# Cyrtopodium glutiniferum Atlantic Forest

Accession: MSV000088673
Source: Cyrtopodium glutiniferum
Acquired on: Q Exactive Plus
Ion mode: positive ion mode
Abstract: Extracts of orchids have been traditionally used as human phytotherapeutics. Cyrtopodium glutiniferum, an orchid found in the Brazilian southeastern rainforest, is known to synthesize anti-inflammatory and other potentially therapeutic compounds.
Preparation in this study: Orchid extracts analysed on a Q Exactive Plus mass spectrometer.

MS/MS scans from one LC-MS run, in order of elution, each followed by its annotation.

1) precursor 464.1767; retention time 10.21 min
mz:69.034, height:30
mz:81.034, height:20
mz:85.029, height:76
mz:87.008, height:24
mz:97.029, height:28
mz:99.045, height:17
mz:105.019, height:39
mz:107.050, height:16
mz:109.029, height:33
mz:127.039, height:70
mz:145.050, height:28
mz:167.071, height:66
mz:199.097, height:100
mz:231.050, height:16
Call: Ion formula C19H30NO12+; adduct and structure open.
Peaks: 69.034 = C4H5O+; 81.034 = C5H5O+; 85.029 = C4H5O2+; 87.008 = C3H3O3+; 97.029 = C5H5O2+; 99.045 = C5H7O2+; 105.019 = C3H5O4+; 107.050 = C7H7O+; 109.029 = C6H5O2+; 127.039 = C6H7O3+; 145.050 = C6H9O4+; 167.071 = C9H11O3+; 199.097 = C10H15O4+; 231.050 = C9H11O7+

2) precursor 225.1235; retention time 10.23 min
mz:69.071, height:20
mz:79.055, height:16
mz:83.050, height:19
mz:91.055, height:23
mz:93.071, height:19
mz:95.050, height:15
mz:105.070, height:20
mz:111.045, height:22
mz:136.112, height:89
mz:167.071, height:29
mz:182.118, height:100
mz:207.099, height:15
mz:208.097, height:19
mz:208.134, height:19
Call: Ion C11H17N2O3+, likely [M+H]+ of C11H16N2O3; structure open.
Peaks: 69.071 = C5H9+; 79.055 = C6H7+; 83.050 = C5H7O+; 91.055 = C7H7+; 93.071 = C7H9+; 95.050 = C6H7O+; 105.070 = C8H9+; 111.045 = C6H7O2+; 136.112 = C9H14N+ (C2H3NO3 lost); 167.071 = C9H11O3+ (C2H6N2 lost); 182.118 = C10H16NO2+ (HNCO lost); 208.097 = C11H14NO3+ (NH3 lost)

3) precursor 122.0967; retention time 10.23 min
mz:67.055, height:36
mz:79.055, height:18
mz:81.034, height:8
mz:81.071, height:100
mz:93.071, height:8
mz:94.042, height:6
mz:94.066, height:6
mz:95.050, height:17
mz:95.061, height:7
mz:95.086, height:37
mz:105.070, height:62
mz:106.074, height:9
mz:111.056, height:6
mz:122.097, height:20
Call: Ion formula C8H12N+; adduct and structure open. Possibly formed in the source.
Peaks: 67.055 = C5H7+ (C3H5N lost); 79.055 = C6H7+ (C2H5N lost); 81.071 = C6H9+ (C2H3N lost); 93.071 = C7H9+ (CH3N lost); 94.066 = C6H8N+ (C2H4 lost); 95.086 = C7H11+ (HCN lost); 105.070 = C8H9+ (NH3 lost); 122.097 = C8H12N+ (precursor)

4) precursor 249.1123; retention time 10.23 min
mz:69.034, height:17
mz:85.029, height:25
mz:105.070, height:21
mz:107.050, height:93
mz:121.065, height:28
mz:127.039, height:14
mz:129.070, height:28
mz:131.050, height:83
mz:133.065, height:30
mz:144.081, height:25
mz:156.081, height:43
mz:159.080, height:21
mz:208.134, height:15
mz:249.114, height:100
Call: Ion formula C14H17O4+; adduct and structure open.
Peaks: 69.034 = C4H5O+; 85.029 = C4H5O2+; 105.070 = C8H9+; 107.050 = C7H7O+; 121.065 = C8H9O+; 127.039 = C6H7O3+; 129.070 = C10H9+; 131.050 = C9H7O+; 133.065 = C9H9O+; 159.080 = C11H11O+ (C3H6O3 lost); 249.114 = C14H17O4+ (precursor)

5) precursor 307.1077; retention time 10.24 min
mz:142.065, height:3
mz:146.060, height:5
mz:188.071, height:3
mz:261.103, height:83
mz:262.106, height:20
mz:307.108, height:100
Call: Ion C18H15N2O3+, likely [M+H]+ of C18H14N2O3; structure open.
Peaks: 146.060 = C9H8NO+; 261.103 = C17H13N2O+ (CH2O2 lost); 307.108 = C18H15N2O3+ (precursor)

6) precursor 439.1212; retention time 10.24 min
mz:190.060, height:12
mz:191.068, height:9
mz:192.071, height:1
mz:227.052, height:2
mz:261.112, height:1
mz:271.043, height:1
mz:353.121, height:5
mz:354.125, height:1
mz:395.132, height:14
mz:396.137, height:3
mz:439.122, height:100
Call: Ion C18H24NaO11+, likely [M+Na]+ of C18H24O11; structure open.
Candidates for C18H24O11 [M+Na]+, with the chance of each: COc1cc(C)cc(OC)c1OC1OC(COC(=O)CC(=O)O)C(O)C(O)C1O (in silico), p=0.15; COc1cc(CCO)ccc1OC1OC(COC(=O)CC(=O)O)C(O)C(O)C1O (in silico), p=0.03; other, p=0.82
Peaks: 190.060 = C9H11NaO3+•; 191.068 = C9H12NaO3+; 261.112 = C15H17O4+; 271.043 = C9H12NaO8+; 353.121 = C15H22NaO8+ (C3H2O3 lost); 395.132 = C17H24NaO9+ (CO2 lost); 439.122 = C18H24NaO11+ (precursor)

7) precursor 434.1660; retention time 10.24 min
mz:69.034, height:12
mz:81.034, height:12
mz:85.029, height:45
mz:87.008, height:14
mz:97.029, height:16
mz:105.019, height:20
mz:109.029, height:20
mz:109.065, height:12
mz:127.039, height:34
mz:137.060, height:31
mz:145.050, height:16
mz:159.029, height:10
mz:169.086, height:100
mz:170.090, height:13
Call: Ion C18H28NO11+, likely [M+NH4]+ of C18H24O11; structure open.
Peaks: 69.034 = C4H5O+; 81.034 = C5H5O+; 85.029 = C4H5O2+; 87.008 = C3H3O3+; 97.029 = C5H5O2+; 105.019 = C3H5O4+; 109.029 = C6H5O2+; 109.065 = C7H9O+; 127.039 = C6H7O3+; 137.060 = C8H9O2+; 145.050 = C6H9O4+; 159.029 = C6H7O5+; 169.086 = C9H13O3+

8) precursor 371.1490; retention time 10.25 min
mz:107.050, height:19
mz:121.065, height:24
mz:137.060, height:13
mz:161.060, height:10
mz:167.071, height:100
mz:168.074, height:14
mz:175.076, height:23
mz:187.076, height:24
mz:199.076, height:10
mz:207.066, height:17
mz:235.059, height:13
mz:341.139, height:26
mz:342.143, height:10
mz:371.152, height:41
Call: Ion formula probably C21H23O6+.
Candidates for C21H24O7 [M+H-H2O]+, with the chance of each: Simulanol, COc1cc(C2Oc3c(OC)cc(C=CCO)cc3C2CO)cc(OC)c1O, p=0.20; other, p=0.80
Peaks: 107.050 = C7H7O+; 121.065 = C8H9O+; 137.060 = C8H9O2+; 161.060 = C10H9O2+; 167.071 = C9H11O3+; 175.076 = C11H11O2+; 187.076 = C12H11O2+; 199.076 = C13H11O2+; 207.066 = C11H11O4+; 341.139 = C20H21O5+ (CH2O lost); 371.152 = C21H23O6+ (precursor)

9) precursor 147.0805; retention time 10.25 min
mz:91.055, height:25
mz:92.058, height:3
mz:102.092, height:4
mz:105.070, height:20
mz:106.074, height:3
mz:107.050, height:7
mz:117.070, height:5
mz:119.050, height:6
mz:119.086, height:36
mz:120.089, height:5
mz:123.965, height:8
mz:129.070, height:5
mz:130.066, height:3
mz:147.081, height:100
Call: Ion formula C10H11O+; adduct and structure open.
Peaks: 91.055 = C7H7+ (C3H4O lost); 105.070 = C8H9+ (C2H2O lost); 107.050 = C7H7O+ (C3H4 lost); 117.070 = C9H9+ (CH2O lost); 119.050 = C8H7O+ (C2H4 lost); 119.086 = C9H11+ (CO lost); 129.070 = C10H9+ (H2O lost); 147.081 = C10H11O+ (precursor)

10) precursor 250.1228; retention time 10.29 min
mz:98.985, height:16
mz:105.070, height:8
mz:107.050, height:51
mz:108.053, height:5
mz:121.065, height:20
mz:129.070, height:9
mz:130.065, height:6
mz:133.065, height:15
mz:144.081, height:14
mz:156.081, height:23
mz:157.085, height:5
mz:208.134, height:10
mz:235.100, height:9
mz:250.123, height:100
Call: Ion formula C17H16NO+; adduct and structure open.
Peaks: 105.070 = C8H9+; 107.050 = C7H7O+; 121.065 = C8H9O+; 129.070 = C10H9+; 130.065 = C9H8N+; 133.065 = C9H9O+; 144.081 = C10H10N+; 156.081 = C11H10N+ (C6H6O lost); 235.100 = C16H13NO+•; 250.123 = C17H16NO+ (precursor)

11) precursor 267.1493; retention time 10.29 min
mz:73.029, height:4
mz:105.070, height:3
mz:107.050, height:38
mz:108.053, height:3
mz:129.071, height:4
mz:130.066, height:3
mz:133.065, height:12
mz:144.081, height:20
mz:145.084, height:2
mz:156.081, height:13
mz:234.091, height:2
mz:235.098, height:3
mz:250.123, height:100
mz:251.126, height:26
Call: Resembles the [M+H]+ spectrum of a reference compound (c1coc(CNCCc2c[nH]c3ccccc23)c1, m/z 241.1335); the precursor differs by +C2H2. Formula C17H18N2O, [M+H]+. The scaffold is a hypothesis.
Peaks: 107.050 = C7H7O+; 130.066 = C9H8N+; 133.065 = C9H9O+; 144.081 = C10H10N+; 156.081 = C11H10N+; 250.123 = C17H16NO+ (NH3 lost)

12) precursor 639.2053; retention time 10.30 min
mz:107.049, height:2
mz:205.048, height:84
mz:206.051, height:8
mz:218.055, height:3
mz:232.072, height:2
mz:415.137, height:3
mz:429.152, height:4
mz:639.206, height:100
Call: Ion C31H36NaO13+, likely [M+Na]+ of C31H36O13; structure open.
Peaks: 205.048 = C9H10NaO4+; 415.137 = C20H24NaO8+; 639.206 = C31H36NaO13+ (precursor)

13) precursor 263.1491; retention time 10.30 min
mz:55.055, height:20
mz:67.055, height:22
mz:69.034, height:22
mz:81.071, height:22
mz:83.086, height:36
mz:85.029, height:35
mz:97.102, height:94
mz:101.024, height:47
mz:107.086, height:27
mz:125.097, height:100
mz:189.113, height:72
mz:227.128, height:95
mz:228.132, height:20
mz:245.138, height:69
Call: Level 3: C12H22O6 | [M+H]+ | MG 9:1;O2 or isomer. Only the carbons, unsaturation and extra oxygens of the chain are known. Belongs to monoacylglycerol.
Peaks: 55.055 = C4H7+; 67.055 = C5H7+; 69.034 = C4H5O+; 81.071 = C6H9+; 83.086 = C6H11+; 97.102 = C7H13+; 107.086 = C8H11+; 125.097 = C8H13O+; 189.113 = C9H17O4+ (C3H6O2 lost); 227.128 = C12H19O4+ (2 H2O lost); 245.138 = C12H21O5+ (H2O lost)

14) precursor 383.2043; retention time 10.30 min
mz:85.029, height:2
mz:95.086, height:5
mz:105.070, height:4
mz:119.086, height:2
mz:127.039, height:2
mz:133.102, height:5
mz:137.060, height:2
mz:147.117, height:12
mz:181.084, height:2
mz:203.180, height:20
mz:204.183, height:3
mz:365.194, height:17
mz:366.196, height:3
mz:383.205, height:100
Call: Ion C18H32NaO7+, likely [M+Na]+ of C18H32O7; structure open.
Peaks: 85.029 = C4H5O2+; 95.086 = C7H11+; 105.070 = C8H9+; 119.086 = C9H11+; 127.039 = C6H7O3+; 133.102 = C10H13+; 137.060 = C8H9O2+; 147.117 = C11H15+; 181.084 = C8H14NaO3+; 203.180 = C15H23+; 365.194 = C18H30NaO6+ (H2O lost); 383.205 = C18H32NaO7+ (precursor)

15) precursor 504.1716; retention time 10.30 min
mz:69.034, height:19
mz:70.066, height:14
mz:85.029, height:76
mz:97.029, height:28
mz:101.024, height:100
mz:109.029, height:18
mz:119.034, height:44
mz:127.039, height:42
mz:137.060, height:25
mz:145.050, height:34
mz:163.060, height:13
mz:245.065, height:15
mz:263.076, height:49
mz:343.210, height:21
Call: Ion C21H30NO13+, likely [M+NH4]+ of C21H26O13; structure open.
Peaks: 69.034 = C4H5O+; 85.029 = C4H5O2+; 97.029 = C5H5O2+; 101.024 = C4H5O3+; 109.029 = C6H5O2+; 119.034 = C4H7O4+; 127.039 = C6H7O3+; 137.060 = C8H9O2+; 145.050 = C6H9O4+; 163.060 = C6H11O5+; 263.076 = C10H15O8+

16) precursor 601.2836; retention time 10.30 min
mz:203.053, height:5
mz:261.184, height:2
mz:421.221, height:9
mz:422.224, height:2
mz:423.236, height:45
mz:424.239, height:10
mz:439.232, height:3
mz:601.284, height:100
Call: Ion C27H46NaO13+, likely [M+Na]+ of C27H46O13; structure open.
Peaks: 203.053 = C6H12NaO6+; 421.221 = C21H34NaO7+; 423.236 = C21H36NaO7+; 439.232 = C21H36NaO8+; 601.284 = C27H46NaO13+ (precursor)

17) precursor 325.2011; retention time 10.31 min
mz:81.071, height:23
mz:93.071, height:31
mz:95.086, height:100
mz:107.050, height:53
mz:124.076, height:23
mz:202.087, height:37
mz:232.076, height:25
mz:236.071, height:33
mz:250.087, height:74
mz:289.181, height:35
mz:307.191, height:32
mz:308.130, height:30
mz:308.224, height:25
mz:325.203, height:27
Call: Ion formula C18H29O5+; adduct and structure open.
Peaks: 81.071 = C6H9+; 93.071 = C7H9+; 95.086 = C7H11+; 107.050 = C7H7O+; 289.181 = C18H25O3+ (2 H2O lost); 307.191 = C18H27O4+ (H2O lost); 325.203 = C18H29O5+ (precursor)

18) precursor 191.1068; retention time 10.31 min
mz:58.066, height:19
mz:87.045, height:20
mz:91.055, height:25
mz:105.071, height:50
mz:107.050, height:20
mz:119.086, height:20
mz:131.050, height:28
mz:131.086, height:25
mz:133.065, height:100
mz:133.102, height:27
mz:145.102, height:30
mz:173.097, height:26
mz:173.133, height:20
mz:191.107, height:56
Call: Ion formula C12H15O2+; adduct and structure open.
Peaks: 87.045 = C4H7O2+; 91.055 = C7H7+; 105.071 = C8H9+ (C4H6O2 lost); 107.050 = C7H7O+ (C5H8O lost); 119.086 = C9H11+ (C3H4O2 lost); 131.050 = C9H7O+ (C3H8O lost); 131.086 = C10H11+ (C2H4O2 lost); 133.065 = C9H9O+ (C3H6O lost); 133.102 = C10H13+ (C2H2O2 lost); 145.102 = C11H13+ (CH2O2 lost); 173.097 = C12H13O+ (H2O lost); 191.107 = C12H15O2+ (precursor)

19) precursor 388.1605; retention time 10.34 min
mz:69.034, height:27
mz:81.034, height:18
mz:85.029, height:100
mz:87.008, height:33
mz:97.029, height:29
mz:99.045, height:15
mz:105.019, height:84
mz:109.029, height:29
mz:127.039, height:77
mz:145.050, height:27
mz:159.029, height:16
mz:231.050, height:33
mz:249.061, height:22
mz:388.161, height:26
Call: Ion C17H26NO9+, likely [M+NH4]+ of C17H22O9; structure open. Likely class: Organooxygen compounds.
Candidates for C17H22O9 [M+NH4]+, with the chance of each: O=C(O)CC(=O)OCC1OC(OCCc2ccccc2)C(O)C(O)C1O (in silico), p=0.15; other, p=0.85
Peaks: 69.034 = C4H5O+; 81.034 = C5H5O+; 85.029 = C4H5O2+; 87.008 = C3H3O3+; 97.029 = C5H5O2+; 99.045 = C5H7O2+; 105.019 = C3H5O4+; 109.029 = C6H5O2+; 127.039 = C6H7O3+; 145.050 = C6H9O4+; 159.029 = C6H7O5+; 231.050 = C9H11O7+; 249.061 = C9H13O8+; 388.161 = C17H26NO9+ (precursor)

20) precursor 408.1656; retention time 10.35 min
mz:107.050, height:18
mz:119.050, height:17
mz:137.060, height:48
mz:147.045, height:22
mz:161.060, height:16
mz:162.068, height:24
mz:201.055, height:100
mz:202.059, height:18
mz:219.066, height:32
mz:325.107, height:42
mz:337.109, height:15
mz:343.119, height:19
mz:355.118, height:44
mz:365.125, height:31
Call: Ion C20H26NO8+, likely [M+NH4]+ of C20H22O8; structure open.
Peaks: 107.050 = C7H7O+; 119.050 = C8H7O+; 137.060 = C8H9O2+; 147.045 = C9H7O2+; 161.060 = C10H9O2+; 162.068 = C10H10O2+•; 201.055 = C12H9O3+; 219.066 = C12H11O4+; 343.119 = C19H19O6+ (CH7NO2 lost); 365.125 = C18H21O8+ (C2H5N lost)

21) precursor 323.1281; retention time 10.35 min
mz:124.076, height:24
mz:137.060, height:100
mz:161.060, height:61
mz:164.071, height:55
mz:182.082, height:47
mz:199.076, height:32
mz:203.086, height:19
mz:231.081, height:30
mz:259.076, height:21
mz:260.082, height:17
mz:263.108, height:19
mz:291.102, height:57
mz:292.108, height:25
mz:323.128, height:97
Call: Ion formula C20H19O4+; adduct and structure open.
Peaks: 137.060 = C8H9O2+; 161.060 = C10H9O2+; 199.076 = C13H11O2+; 203.086 = C16H11+; 231.081 = C17H11O+ (C3H8O3 lost); 259.076 = C18H11O2+ (C2H8O2 lost); 263.108 = C18H15O2+ (C2H4O2 lost); 291.102 = C19H15O3+ (CH4O lost); 323.128 = C20H19O4+ (precursor)

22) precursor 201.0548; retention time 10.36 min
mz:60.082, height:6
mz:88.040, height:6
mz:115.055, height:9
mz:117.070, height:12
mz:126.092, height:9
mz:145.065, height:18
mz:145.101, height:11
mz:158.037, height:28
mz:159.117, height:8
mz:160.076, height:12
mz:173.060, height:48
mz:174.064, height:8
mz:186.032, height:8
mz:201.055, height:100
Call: Ion formula C12H9O3+; adduct and structure open.
Peaks: 115.055 = C9H7+ (C3H2O3 lost); 117.070 = C9H9+ (C3O3 lost); 145.065 = C10H9O+ (C2O2 lost); 158.037 = C10H6O2+•; 173.060 = C11H9O2+ (CO lost); 186.032 = C11H6O3+•; 201.055 = C12H9O3+ (precursor)

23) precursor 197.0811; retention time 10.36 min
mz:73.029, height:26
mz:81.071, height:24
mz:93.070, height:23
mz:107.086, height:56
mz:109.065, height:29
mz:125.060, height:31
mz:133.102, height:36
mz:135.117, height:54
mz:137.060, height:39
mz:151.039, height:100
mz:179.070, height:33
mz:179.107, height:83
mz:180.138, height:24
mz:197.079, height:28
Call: Ion formula C10H13O4+; adduct and structure open.
Candidates for C10H12O4 [M+H]+, with the chance of each: Cantharidin, CC12C(=O)OC(=O)C1(C)C1CCC2O1, p=0.25; other, p=0.75
Peaks: 73.029 = C3H5O2+; 81.071 = C6H9+; 93.070 = C7H9+; 107.086 = C8H11+ (C2H2O4 lost); 109.065 = C7H9O+ (C3H4O3 lost); 125.060 = C7H9O2+ (C3H4O2 lost); 137.060 = C8H9O2+ (C2H4O2 lost); 151.039 = C8H7O3+ (C2H6O lost); 179.070 = C10H11O3+ (H2O lost); 197.079 = C10H13O4+ (precursor)

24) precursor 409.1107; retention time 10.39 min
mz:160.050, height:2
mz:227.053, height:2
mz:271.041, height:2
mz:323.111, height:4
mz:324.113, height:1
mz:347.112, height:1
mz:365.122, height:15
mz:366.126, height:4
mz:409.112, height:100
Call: Ion C17H22NaO10+, likely [M+Na]+ of C17H22O10; structure open.
Candidates for C17H22O10 [M+Na]+, with the chance of each: COc1cc(C)ccc1OC1OC(COC(=O)CC(=O)O)C(O)C(O)C1O (in silico), p=0.08; O=C(O)CC(=O)OCC1OC(OCCc2ccc(O)cc2)C(O)C(O)C1O, p=0.04; other, p=0.88
Peaks: 160.050 = C8H9NaO2+•; 227.053 = C8H12NaO6+; 323.111 = C14H20NaO7+ (C3H2O3 lost); 347.112 = C16H20NaO7+ (CH2O3 lost); 365.122 = C16H22NaO8+ (CO2 lost); 409.112 = C17H22NaO10+ (precursor)

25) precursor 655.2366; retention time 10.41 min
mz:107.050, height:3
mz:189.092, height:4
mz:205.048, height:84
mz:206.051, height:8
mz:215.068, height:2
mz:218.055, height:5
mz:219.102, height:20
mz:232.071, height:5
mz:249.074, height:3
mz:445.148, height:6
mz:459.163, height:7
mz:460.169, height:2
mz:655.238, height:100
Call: Ion C32H40NaO13+, likely [M+Na]+ of C32H40O13; structure open.
Peaks: 189.092 = C12H13O2+; 205.048 = C9H10NaO4+; 219.102 = C13H15O3+; 249.074 = C11H14NaO5+; 445.148 = C21H26NaO9+; 459.163 = C22H28NaO9+; 655.238 = C32H40NaO13+ (precursor)

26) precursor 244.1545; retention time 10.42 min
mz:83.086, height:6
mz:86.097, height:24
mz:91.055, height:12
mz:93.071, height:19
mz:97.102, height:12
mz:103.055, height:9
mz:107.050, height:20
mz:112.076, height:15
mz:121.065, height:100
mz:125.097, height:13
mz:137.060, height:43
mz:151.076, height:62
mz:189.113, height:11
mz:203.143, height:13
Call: Ion formula C12H22NO4+; adduct and structure open.
Peaks: 83.086 = C6H11+; 91.055 = C7H7+; 93.071 = C7H9+; 97.102 = C7H13+; 103.055 = C8H7+; 107.050 = C7H7O+; 121.065 = C8H9O+; 125.097 = C8H13O+; 151.076 = C9H11O2+ (C3H11NO2 lost); 189.113 = C9H17O4+ (C3H5N lost)

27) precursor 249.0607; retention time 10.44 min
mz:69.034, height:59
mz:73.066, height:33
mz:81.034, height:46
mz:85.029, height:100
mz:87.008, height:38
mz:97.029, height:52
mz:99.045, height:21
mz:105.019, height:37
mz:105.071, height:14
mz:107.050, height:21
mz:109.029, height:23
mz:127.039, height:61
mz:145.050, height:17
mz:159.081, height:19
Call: Ion formula C9H13O8+; adduct and structure open.
Candidates for C9H14O9 [M+H-H2O]+, with the chance of each: O=C(O)CC(=O)OCC1OC(O)C(O)C(O)C1O, p=0.31; O=CC(O)C(O)C(O)C(O)COC(=O)CC(=O)O, p=0.04; other, p=0.65
Peaks: 69.034 = C4H5O+; 73.066 = C4H9O+; 81.034 = C5H5O+; 85.029 = C4H5O2+; 87.008 = C3H3O3+; 97.029 = C5H5O2+; 99.045 = C5H7O2+; 105.019 = C3H5O4+; 107.050 = C7H7O+; 109.029 = C6H5O2+; 127.039 = C6H7O3+; 145.050 = C6H9O4+

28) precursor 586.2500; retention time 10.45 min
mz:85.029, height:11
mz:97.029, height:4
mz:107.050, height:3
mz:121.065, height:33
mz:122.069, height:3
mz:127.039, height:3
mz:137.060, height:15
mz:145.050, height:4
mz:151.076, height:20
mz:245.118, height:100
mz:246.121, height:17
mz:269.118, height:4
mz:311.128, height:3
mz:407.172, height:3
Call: Ion C27H40NO13+, likely [M+NH4]+ of C27H36O13; structure open. Likely class: Stilbenes.
Peaks: 85.029 = C4H5O2+; 121.065 = C8H9O+; 137.060 = C8H9O2+; 145.050 = C6H9O4+; 151.076 = C9H11O2+; 245.118 = C15H17O3+

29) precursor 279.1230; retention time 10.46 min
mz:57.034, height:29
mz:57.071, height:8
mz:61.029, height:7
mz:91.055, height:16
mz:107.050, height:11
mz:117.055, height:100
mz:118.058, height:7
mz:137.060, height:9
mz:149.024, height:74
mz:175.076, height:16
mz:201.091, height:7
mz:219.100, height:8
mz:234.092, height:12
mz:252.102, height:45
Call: Ion formula C15H19O5+; adduct and structure open.
Peaks: 57.034 = C3H5O+; 57.071 = C4H9+; 61.029 = C2H5O2+; 91.055 = C7H7+; 107.050 = C7H7O+; 117.055 = C5H9O3+; 137.060 = C8H9O2+; 149.024 = C8H5O3+; 175.076 = C11H11O2+; 201.091 = C13H13O2+ (C2H6O3 lost)

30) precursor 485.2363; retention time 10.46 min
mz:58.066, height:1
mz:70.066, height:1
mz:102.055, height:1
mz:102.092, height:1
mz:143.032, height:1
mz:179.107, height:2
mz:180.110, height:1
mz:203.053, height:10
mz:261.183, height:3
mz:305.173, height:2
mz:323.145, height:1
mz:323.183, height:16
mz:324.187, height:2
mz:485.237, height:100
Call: Ion C22H38NaO10+, likely [M+Na]+ of C22H38O10; structure open.
Peaks: 143.032 = C4H8NaO4+; 179.107 = C11H15O2+; 203.053 = C6H12NaO6+; 261.183 = C15H26NaO2+; 305.173 = C16H26NaO4+; 323.183 = C16H28NaO5+; 485.237 = C22H38NaO10+ (precursor)

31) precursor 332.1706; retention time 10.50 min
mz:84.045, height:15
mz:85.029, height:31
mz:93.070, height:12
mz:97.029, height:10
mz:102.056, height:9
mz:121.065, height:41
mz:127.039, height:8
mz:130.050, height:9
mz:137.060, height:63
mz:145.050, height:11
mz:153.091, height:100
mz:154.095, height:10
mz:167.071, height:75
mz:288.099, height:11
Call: Ion formula C15H26NO7+; adduct and structure open.
Peaks: 85.029 = C4H5O2+; 93.070 = C7H9+; 97.029 = C5H5O2+; 121.065 = C8H9O+; 127.039 = C6H7O3+; 137.060 = C8H9O2+; 145.050 = C6H9O4+; 153.091 = C9H13O2+; 167.071 = C9H11O3+

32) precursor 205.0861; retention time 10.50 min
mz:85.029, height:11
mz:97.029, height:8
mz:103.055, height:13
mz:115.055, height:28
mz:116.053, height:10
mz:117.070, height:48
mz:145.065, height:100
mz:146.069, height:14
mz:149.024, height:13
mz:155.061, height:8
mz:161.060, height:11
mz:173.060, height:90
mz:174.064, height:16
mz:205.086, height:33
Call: Level 3: related to the [M+H-H2O]+ ion of Sinapyl alcohol, COc1cc(C=CCO)cc(OC)c1O, with +C (+12.0000 Da). That gives C12H13O3+. Treat the relationship as a lead only.
Peaks: 103.055 = C8H7+; 115.055 = C9H7+ (C3H6O3 lost); 117.070 = C9H9+ (C3H4O3 lost); 145.065 = C10H9O+ (C2H4O2 lost); 161.060 = C10H9O2+ (C2H4O lost); 173.060 = C11H9O2+ (CH4O lost); 205.086 = C12H13O3+ (precursor)

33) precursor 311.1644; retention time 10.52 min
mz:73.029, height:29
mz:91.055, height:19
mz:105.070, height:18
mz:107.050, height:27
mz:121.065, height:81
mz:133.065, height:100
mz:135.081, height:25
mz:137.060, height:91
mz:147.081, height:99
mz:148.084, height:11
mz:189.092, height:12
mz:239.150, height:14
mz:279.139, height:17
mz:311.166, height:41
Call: Level 3: related to the [M+H-2H2O]+ ion of Secoisolariciresinol, COc1cc(CC(CO)C(CO)Cc2ccc(O)c(OC)c2)ccc1O, with -O (-15.9949 Da). Ion formula C20H23O3+. The formula is firmer than the structure.
Peaks: 91.055 = C7H7+; 105.070 = C8H9+; 107.050 = C7H7O+; 121.065 = C8H9O+; 133.065 = C9H9O+; 135.081 = C9H11O+; 137.060 = C8H9O2+; 147.081 = C10H11O+; 189.092 = C12H13O2+; 279.139 = C19H19O2+ (CH4O lost); 311.166 = C20H23O3+ (precursor)
